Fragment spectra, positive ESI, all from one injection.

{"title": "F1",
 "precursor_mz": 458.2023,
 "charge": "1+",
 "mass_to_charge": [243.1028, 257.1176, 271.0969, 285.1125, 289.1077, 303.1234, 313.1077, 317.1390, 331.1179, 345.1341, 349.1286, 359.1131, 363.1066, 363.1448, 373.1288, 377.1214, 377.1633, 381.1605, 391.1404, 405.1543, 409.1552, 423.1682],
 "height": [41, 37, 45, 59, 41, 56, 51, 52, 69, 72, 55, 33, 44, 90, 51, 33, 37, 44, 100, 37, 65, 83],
 "label": ["C15H15O3+", "", "", "", "", "", "C18H17O5+", "C18H21O5+", "C18H19O6+", "C19H21O6+", "C18H21O7+", "C19H19O7+ loss of C2H13NO3", "C18H19O8+ loss of C3H13NO2", "C19H23O7+ loss of C2H9NO3", "C20H21O7+ loss of CH11NO3", "", "", "", "C20H23O8+ loss of CH9NO2", "C21H25O8+ loss of 2 H2O + NH3", "", ""]}
Interpretation: Composition C21H32NO10+; not identified further. Estimated probability 1.00. It comes off at 367 s.

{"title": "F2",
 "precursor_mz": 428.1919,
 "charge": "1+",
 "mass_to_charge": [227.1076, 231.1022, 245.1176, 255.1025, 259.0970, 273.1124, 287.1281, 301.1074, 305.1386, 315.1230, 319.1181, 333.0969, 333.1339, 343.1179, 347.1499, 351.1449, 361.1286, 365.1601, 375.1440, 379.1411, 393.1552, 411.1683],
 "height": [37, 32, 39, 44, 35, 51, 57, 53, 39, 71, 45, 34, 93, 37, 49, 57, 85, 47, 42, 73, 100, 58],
 "label": ["C15H15O2+", "C14H15O3+", "C15H17O3+", "", "", "", "C17H19O4+", "C17H17O5+", "C17H21O5+", "C18H19O5+", "C17H19O6+", "C17H17O7+ loss of C3H13NO2", "C18H21O6+ loss of C2H9NO3", "C19H19O6+ loss of CH11NO3", "C19H23O6+ loss of CH7NO3", "C18H23O7+ loss of C2H7NO2", "C19H21O7+ loss of CH9NO2", "C19H25O7+ loss of CH5NO2", "C20H23O7+ loss of 2 H2O + NH3", "", "C20H25O8+ loss of H2O + NH3", ""]}
Interpretation: Ion C20H30NO9+, likely [M+NH4]+ of C20H26O9; structure open. Estimated probability 0.97. It comes off at 360 s.

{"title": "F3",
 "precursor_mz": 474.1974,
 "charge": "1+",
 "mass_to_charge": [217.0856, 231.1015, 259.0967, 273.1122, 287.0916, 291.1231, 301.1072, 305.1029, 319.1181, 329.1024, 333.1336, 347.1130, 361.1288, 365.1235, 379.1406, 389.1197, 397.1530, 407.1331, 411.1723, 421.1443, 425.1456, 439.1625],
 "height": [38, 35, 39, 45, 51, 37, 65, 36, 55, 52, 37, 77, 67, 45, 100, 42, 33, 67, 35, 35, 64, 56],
 "label": ["C13H13O3+", "C14H15O3+", "C15H15O4+", "", "", "C16H19O5+", "", "", "", "C18H17O6+", "C18H21O6+", "C18H19O7+", "C19H21O7+", "C18H21O8+", "C19H23O8+ loss of C2H9NO3", "", "", "C20H23O9+ loss of CH9NO2", "", "", "C20H25O10+ loss of CH7NO", ""]}
Interpretation: Ion C21H32NO11+, likely [M+NH4]+ of C21H28O11; structure open. Estimated probability 0.92. It comes off at 364 s.

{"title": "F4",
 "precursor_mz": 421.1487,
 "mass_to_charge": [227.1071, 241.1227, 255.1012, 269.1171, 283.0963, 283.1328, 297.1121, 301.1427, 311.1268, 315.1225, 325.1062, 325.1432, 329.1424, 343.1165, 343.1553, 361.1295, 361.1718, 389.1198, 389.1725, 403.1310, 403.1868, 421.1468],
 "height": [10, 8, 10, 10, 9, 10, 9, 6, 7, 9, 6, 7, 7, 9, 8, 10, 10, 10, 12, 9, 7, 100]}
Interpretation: No annotation. It comes off at 361 s.

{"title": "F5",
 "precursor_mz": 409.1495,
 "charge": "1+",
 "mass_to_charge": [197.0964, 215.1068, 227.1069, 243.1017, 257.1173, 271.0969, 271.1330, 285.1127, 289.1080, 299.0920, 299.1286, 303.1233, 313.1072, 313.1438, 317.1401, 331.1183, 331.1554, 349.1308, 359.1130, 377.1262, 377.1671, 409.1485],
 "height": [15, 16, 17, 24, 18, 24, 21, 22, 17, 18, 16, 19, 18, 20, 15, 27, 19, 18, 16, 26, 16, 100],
 "label": ["C14H13O+", "C14H15O2+", "C15H15O2+", "C15H15O3+", "C16H17O3+", "C16H15O4+", "C17H19O3+", "C17H17O4+", "C16H17O5+", "C17H15O5+", "C18H19O4+", "C17H19O5+", "C18H17O5+ loss of C2H8O4", "C19H21O4+ loss of CH4O5", "C18H21O5+ loss of C2H4O4", "C18H19O6+ loss of C2H6O3", "C19H23O5+ loss of CH2O4", "", "C19H19O7+ loss of CH6O2", "", "", "C20H25O9+ precursor"]}
Interpretation: Ion C20H25O9+, likely [M+H]+ of C20H24O9; structure open. Estimated probability 0.96. It comes off at 364 s.

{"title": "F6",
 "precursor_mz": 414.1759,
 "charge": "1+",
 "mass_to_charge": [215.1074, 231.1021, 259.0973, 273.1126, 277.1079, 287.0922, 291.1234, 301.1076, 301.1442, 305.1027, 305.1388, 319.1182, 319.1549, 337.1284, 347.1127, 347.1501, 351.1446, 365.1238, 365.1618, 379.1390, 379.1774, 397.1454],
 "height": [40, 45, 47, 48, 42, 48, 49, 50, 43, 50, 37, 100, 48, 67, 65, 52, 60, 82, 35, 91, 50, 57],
 "label": ["C14H15O2+", "C14H15O3+", "", "C16H17O4+", "C15H17O5+", "C16H15O5+", "C16H19O5+", "C17H17O5+", "C18H21O4+", "C16H17O6+", "C17H21O5+", "C17H19O6+ loss of C2H9NO3", "C18H23O5+ loss of CH5NO4", "C17H21O7+ loss of C2H7NO2", "C18H19O7+ loss of CH9NO2", "", "C18H23O7+ loss of CH5NO2", "C18H21O8+ loss of CH7NO", "", "C19H23O8+ loss of H2O + NH3", "", ""]}
Interpretation: Composition C19H28NO9+; not identified further. Estimated probability 1.00. It comes off at 372 s.

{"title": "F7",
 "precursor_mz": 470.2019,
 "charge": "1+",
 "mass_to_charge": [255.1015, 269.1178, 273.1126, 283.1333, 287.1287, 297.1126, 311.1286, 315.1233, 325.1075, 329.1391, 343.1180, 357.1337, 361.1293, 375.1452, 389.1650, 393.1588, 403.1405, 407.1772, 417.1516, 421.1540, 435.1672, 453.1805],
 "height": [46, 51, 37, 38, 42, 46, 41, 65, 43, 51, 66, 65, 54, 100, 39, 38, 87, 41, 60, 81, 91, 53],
 "label": ["C16H15O3+", "", "C16H17O4+", "", "C17H19O4+", "", "C19H19O4+", "", "C19H17O5+", "C19H21O5+", "C19H19O6+", "C20H21O6+", "C19H21O7+", "C20H23O7+ loss of C2H9NO3", "", "", "C21H23O8+ loss of CH9NO2", "", "", "", "C22H27O9+ loss of H2O + NH3", ""]}
Interpretation: Ion C22H32NO10+, likely [M+NH4]+ of C22H28O10; structure open. Estimated probability 0.96. It comes off at 365 s.

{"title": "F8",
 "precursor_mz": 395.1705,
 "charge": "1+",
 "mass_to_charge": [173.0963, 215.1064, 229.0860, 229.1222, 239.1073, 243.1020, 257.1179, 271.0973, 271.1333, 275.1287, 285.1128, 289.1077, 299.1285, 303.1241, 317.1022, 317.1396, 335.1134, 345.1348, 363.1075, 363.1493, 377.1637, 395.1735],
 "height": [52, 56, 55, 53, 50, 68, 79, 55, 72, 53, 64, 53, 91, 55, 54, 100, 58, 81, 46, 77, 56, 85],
 "label": ["C12H13O+", "C14H15O2+", "C14H13O3+", "C15H17O2+", "", "C15H15O3+", "C16H17O3+", "", "C17H19O3+", "C16H19O4+", "C17H17O4+", "C16H17O5+", "C18H19O4+ loss of C2H8O4", "C17H19O5+ loss of C3H8O3", "C17H17O6+ loss of C3H10O2", "C18H21O5+ loss of C2H6O3", "C17H19O7+ loss of C3H8O", "C19H21O6+ loss of CH6O2", "", "", "", "C20H27O8+ precursor"]}
Interpretation: Ion C20H27O8+, likely [M+H]+ of C20H26O8; structure open. Estimated probability 0.96. It comes off at 358 s.

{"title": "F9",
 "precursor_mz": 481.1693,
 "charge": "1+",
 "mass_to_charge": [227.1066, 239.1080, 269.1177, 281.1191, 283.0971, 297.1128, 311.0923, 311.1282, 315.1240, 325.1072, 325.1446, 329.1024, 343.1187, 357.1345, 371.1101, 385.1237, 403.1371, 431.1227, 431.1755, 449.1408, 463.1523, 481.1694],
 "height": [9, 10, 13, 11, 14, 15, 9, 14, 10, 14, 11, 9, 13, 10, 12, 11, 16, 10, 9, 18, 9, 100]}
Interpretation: Not annotated. It comes off at 369 s.

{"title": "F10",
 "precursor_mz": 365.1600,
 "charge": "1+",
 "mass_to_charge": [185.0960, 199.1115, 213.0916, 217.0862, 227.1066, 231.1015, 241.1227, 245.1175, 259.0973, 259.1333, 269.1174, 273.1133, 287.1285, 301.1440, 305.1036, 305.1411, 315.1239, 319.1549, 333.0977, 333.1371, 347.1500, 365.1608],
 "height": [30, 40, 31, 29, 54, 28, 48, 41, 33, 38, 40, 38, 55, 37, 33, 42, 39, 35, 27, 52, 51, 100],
 "label": ["C13H13O+", "C14H15O+", "C14H13O2+", "C13H13O3+", "C15H15O2+", "C14H15O3+", "C16H17O2+", "C15H17O3+", "C15H15O4+", "C16H19O3+", "C17H17O3+ loss of C2H8O4", "C16H17O4+ loss of C3H8O3", "C17H19O4+ loss of C2H6O3", "C18H21O4+ loss of CH2O2 + H2O", "C16H17O6+ loss of C3H8O", "", "C18H19O5+ loss of CH6O2", "C18H23O5+ loss of CH2O2", "", "", "C19H23O6+ loss of H2O", "C19H25O7+ precursor"]}
Interpretation: Ion C19H25O7+, likely [M+H]+ of C19H24O7; structure open. Estimated probability 0.93. It comes off at 359 s.

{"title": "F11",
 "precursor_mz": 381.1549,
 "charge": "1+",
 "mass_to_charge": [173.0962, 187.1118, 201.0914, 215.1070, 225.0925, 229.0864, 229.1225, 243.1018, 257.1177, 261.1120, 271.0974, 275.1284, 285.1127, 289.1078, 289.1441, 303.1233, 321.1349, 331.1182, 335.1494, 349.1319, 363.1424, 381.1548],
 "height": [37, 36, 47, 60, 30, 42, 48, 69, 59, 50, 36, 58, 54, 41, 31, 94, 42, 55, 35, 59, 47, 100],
 "label": ["C12H13O+", "C13H15O+", "C13H13O2+", "C14H15O2+", "", "C14H13O3+", "C15H17O2+", "C15H15O3+", "C16H17O3+", "C15H17O4+", "C16H15O4+", "C16H19O4+", "C17H17O4+ loss of C2H8O4", "C16H17O5+ loss of C3H8O3", "C17H21O4+ loss of C2H4O4", "C17H19O5+ loss of C2H6O3", "C17H21O6+ loss of C2H4O2", "C18H19O6+ loss of CH6O2", "C18H23O6+ loss of CH2O2", "", "", "C19H25O8+ precursor"]}
Interpretation: Composition C19H25O8+; not identified further. Estimated probability 1.00. It comes off at 367 s.

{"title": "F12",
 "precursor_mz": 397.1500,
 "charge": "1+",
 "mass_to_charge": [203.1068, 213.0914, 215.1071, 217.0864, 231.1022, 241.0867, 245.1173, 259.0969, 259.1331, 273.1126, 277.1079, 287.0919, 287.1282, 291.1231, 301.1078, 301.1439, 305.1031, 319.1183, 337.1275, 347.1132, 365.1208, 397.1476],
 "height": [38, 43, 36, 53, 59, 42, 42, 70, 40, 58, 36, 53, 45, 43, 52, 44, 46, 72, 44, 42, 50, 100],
 "label": ["C13H15O2+", "C14H13O2+", "C14H15O2+", "C13H13O3+", "C14H15O3+", "", "C15H17O3+", "C15H15O4+", "C16H19O3+", "C16H17O4+", "C15H17O5+", "C16H15O5+", "C17H19O4+", "C16H19O5+", "C17H17O5+ loss of C2H8O4", "C18H21O4+ loss of CH4O5", "C16H17O6+ loss of C3H8O3", "C17H19O6+ loss of C2H6O3", "C17H21O7+ loss of C2H4O2", "C18H19O7+ loss of CH6O2", "", "C19H25O9+ precursor"]}
Interpretation: Ion C19H25O9+, likely [M+H]+ of C19H24O9; structure open. Estimated probability 0.95. It comes off at 363 s.

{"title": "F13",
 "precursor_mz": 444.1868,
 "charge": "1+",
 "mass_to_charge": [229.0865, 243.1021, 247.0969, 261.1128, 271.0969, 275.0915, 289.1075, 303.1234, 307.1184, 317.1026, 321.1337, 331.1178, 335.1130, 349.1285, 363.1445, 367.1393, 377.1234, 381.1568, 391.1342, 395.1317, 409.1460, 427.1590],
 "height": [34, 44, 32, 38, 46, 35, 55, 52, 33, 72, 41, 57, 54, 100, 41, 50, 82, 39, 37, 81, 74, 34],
 "label": ["C14H13O3+", "C15H15O3+", "C14H15O4+", "C15H17O4+", "", "", "", "C17H19O5+", "C16H19O6+", "C17H17O6+", "C17H21O6+", "C18H19O6+", "C17H19O7+", "C18H21O7+ loss of C2H9NO3", "C19H23O7+ loss of CH7NO3", "C18H23O8+ loss of C2H7NO2", "C19H21O8+ loss of CH9NO2", "", "", "", "", "C20H27O10+ loss of NH3"]}
Interpretation: Ion C20H30NO10+, likely [M+NH4]+ of C20H26O10; structure open. Estimated probability 0.98. It comes off at 365 s.

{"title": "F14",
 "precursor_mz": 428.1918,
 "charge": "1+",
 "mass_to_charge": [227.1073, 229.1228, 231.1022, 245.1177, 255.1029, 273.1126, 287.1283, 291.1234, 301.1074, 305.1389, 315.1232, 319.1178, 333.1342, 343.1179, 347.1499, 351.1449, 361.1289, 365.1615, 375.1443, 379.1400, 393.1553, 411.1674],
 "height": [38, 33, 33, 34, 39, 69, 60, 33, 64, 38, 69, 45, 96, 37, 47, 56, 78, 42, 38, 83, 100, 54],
 "label": ["C15H15O2+", "C15H17O2+", "C14H15O3+", "C15H17O3+", "", "", "C17H19O4+", "C16H19O5+", "C17H17O5+", "C17H21O5+", "C18H19O5+", "C17H19O6+", "C18H21O6+ loss of C2H9NO3", "C19H19O6+ loss of CH11NO3", "C19H23O6+ loss of CH7NO3", "C18H23O7+ loss of C2H7NO2", "C19H21O7+ loss of CH9NO2", "C19H25O7+ loss of CH5NO2", "C20H23O7+ loss of 2 H2O + NH3", "C19H23O8+ loss of CH7NO", "C20H25O8+ loss of H2O + NH3", ""]}
Interpretation: Ion C20H30NO9+, likely [M+NH4]+ of C20H26O9; structure open. Estimated probability 0.97. It comes off at 367 s.

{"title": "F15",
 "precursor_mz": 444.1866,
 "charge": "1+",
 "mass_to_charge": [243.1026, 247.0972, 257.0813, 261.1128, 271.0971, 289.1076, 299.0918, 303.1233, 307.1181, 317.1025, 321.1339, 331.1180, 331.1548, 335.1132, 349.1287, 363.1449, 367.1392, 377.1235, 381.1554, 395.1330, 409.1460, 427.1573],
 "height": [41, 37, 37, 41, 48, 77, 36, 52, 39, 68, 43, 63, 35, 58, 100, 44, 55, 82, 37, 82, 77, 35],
 "label": ["C15H15O3+", "C14H15O4+", "", "C15H17O4+", "", "", "C17H15O5+", "C17H19O5+", "C16H19O6+", "C17H17O6+", "C17H21O6+", "C18H19O6+", "C19H23O5+", "C17H19O7+", "C18H21O7+ loss of C2H9NO3", "C19H23O7+ loss of CH7NO3", "C18H23O8+ loss of C2H7NO2", "C19H21O8+ loss of CH9NO2", "C19H25O8+ loss of CH5NO2", "C19H23O9+ loss of CH7NO", "", ""]}
Interpretation: Ion C20H30NO10+, likely [M+NH4]+ of C20H26O10; structure open. Estimated probability 0.94. It comes off at 371 s.

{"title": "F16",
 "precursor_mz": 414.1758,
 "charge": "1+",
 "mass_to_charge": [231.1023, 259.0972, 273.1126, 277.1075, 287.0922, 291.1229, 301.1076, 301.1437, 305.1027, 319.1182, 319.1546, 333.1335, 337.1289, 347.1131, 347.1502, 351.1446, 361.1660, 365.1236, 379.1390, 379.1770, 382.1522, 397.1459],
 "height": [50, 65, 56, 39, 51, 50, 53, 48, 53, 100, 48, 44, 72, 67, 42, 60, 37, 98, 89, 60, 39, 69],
 "label": ["C14H15O3+", "", "C16H17O4+", "C15H17O5+", "C16H15O5+", "C16H19O5+", "C17H17O5+", "C18H21O4+", "C16H17O6+", "C17H19O6+ loss of C2H9NO3", "C18H23O5+ loss of CH5NO4", "C18H21O6+ loss of CH7NO3", "C17H21O7+ loss of C2H7NO2", "C18H19O7+ loss of CH9NO2", "", "C18H23O7+ loss of CH5NO2", "", "C18H21O8+ loss of CH7NO", "C19H23O8+ loss of H2O + NH3", "", "", ""]}
Interpretation: Composition C19H28NO9+; not identified further. Estimated probability 1.00. It comes off at 366 s.

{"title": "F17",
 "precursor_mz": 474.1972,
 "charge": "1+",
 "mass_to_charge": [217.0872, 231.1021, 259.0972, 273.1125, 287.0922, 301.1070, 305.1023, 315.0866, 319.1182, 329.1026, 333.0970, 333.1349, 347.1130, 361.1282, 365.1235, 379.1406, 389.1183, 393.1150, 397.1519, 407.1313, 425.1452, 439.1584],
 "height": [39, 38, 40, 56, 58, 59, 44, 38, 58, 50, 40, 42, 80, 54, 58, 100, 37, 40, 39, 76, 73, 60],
 "label": ["C13H13O3+", "C14H15O3+", "C15H15O4+", "", "", "", "", "", "", "C18H17O6+", "", "C18H21O6+", "C18H19O7+", "C19H21O7+", "C18H21O8+", "C19H23O8+ loss of C2H9NO3", "", "", "", "", "C20H25O10+ loss of CH7NO", ""]}
Interpretation: Ion C21H32NO11+, likely [M+NH4]+ of C21H28O11; structure open. Estimated probability 0.90. It comes off at 370 s.

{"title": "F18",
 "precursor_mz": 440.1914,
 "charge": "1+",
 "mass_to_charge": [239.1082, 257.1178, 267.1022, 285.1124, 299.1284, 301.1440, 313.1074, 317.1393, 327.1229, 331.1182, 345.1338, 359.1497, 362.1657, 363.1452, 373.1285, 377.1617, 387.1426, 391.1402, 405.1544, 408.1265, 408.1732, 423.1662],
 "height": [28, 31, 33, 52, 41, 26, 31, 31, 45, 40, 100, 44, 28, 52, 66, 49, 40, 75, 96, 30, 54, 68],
 "label": ["", "C16H17O3+", "", "", "C18H19O4+", "C18H21O4+", "C18H17O5+", "C18H21O5+", "C19H19O5+", "C18H19O6+", "C19H21O6+ loss of C2H9NO3", "C20H23O6+ loss of CH7NO3", "", "C19H23O7+ loss of C2H7NO2", "C20H21O7+ loss of CH9NO2", "", "", "C20H23O8+ loss of CH7NO", "C21H25O8+ loss of H2O + NH3", "", "", "C21H27O9+ loss of NH3"]}
Interpretation: Ion C21H30NO9+, likely [M+NH4]+ of C21H26O9; structure open. Estimated probability 0.94. It comes off at 359 s.

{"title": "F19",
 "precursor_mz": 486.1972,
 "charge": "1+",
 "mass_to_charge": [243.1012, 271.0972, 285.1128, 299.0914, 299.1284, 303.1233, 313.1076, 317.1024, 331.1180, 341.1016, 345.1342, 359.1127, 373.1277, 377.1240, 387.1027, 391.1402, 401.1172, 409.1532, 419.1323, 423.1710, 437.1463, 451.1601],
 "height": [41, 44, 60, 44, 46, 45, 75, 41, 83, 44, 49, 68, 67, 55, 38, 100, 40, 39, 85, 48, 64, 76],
 "label": ["C15H15O3+", "", "", "", "", "C17H19O5+", "", "", "", "C19H17O6+", "C19H21O6+", "C19H19O7+", "C20H21O7+", "C19H21O8+", "", "C20H23O8+ loss of C2H9NO3", "", "", "", "", "C21H25O10+ loss of CH7NO", "C22H27O10+ loss of H2O + NH3"]}
Interpretation: Ion C22H32NO11+, likely [M+NH4]+ of C22H28O11; structure open. Estimated probability 0.95. It comes off at 356 s.

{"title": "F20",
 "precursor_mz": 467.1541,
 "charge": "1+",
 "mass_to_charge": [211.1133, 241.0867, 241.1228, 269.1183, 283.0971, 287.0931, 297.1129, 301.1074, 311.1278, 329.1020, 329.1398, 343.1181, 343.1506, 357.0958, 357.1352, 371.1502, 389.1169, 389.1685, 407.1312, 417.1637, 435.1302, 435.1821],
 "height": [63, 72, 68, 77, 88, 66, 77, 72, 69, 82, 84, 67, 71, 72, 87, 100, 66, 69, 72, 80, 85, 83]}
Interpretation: Not annotated. It comes off at 363 s.

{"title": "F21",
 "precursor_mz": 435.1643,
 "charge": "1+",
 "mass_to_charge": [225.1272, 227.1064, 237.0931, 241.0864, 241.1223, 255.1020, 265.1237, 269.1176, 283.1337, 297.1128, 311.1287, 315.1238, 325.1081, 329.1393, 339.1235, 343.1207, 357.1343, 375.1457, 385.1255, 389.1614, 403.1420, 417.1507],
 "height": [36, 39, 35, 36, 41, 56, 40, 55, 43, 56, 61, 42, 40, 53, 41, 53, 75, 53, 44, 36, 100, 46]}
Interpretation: Unknown. It comes off at 372 s.

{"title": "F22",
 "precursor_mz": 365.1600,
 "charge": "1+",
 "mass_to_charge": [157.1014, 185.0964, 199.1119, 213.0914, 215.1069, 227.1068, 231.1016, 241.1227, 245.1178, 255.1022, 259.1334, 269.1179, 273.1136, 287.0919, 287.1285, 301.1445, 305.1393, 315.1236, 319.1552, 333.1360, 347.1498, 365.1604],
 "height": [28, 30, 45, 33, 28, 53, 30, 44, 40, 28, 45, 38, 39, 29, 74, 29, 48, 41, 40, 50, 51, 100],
 "label": ["C12H13+", "C13H13O+", "C14H15O+", "C14H13O2+", "C14H15O2+", "C15H15O2+", "C14H15O3+", "C16H17O2+", "C15H17O3+", "C16H15O3+", "C16H19O3+", "C17H17O3+ loss of C2H8O4", "C16H17O4+ loss of C3H8O3", "C16H15O5+ loss of C3H10O2", "C17H19O4+ loss of C2H6O3", "C18H21O4+ loss of CH2O2 + H2O", "C17H21O5+ loss of C2H4O2", "C18H19O5+ loss of CH6O2", "C18H23O5+ loss of CH2O2", "", "C19H23O6+ loss of H2O", "C19H25O7+ precursor"]}
Interpretation: Composition C19H25O7+; not identified further. Estimated probability 1.00. It comes off at 371 s.

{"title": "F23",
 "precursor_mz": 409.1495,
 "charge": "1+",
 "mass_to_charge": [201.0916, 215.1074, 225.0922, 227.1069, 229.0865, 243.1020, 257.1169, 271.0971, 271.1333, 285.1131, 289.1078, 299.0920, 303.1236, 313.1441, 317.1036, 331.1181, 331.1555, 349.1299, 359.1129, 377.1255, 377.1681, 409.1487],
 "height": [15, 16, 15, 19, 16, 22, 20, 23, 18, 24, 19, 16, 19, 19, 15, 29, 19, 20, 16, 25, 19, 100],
 "label": ["C13H13O2+", "C14H15O2+", "C15H13O2+", "C15H15O2+", "C14H13O3+", "C15H15O3+", "C16H17O3+", "C16H15O4+", "C17H19O3+", "C17H17O4+", "C16H17O5+", "C17H15O5+", "C17H19O5+", "C19H21O4+ loss of CH4O5", "C17H17O6+ loss of C3H8O3", "C18H19O6+ loss of C2H6O3", "C19H23O5+ loss of CH2O4", "C18H21O7+ loss of C2H4O2", "C19H19O7+ loss of CH6O2", "", "", "C20H25O9+ precursor"]}
Interpretation: Ion C20H25O9+, likely [M+H]+ of C20H24O9; structure open. Estimated probability 0.97. It comes off at 358 s.

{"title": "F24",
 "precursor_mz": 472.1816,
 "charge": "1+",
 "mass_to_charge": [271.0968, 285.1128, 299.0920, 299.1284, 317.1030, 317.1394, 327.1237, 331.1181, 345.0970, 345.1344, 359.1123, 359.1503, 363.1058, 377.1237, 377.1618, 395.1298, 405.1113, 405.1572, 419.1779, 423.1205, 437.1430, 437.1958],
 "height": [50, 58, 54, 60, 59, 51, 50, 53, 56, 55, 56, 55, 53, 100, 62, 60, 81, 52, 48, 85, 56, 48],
 "label": ["", "", "", "C18H19O4+", "", "C18H21O5+", "C19H19O5+", "C18H19O6+", "C18H17O7+", "C19H21O6+", "C19H19O7+", "C20H23O6+", "", "C19H21O8+ loss of C2H9NO3", "", "", "", "", "C18H29NO10+•", "", "", ""]}
Interpretation: Composition C21H30NO11+; not identified further. Estimated probability 0.99. It comes off at 358 s.

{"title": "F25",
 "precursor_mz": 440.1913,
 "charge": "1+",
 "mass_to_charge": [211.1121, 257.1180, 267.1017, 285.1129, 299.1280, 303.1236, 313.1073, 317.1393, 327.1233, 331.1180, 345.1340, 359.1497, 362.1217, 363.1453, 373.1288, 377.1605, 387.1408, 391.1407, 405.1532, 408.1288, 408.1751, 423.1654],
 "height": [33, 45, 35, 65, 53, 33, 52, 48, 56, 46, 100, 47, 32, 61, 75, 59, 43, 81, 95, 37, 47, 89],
 "label": ["C15H15O+", "C16H17O3+", "", "", "C18H19O4+", "C17H19O5+", "C18H17O5+", "C18H21O5+", "C19H19O5+", "C18H19O6+", "C19H21O6+ loss of C2H9NO3", "C20H23O6+ loss of CH7NO3", "", "C19H23O7+ loss of C2H7NO2", "C20H21O7+ loss of CH9NO2", "C20H25O7+ loss of CH5NO2", "", "C20H23O8+ loss of CH7NO", "", "", "", "C21H27O9+ loss of NH3"]}
Interpretation: Composition C21H30NO9+; not identified further. Estimated probability 1.00. It comes off at 371 s.

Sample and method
Source given for the study: environmental samples
Acquired on: Q Exactive
Setting: Station M
Material: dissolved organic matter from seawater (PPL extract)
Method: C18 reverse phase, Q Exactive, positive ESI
Extract: solid phase extraction (PPL), methanol
Study: Lab ETNP 2017 and 2018
Accession: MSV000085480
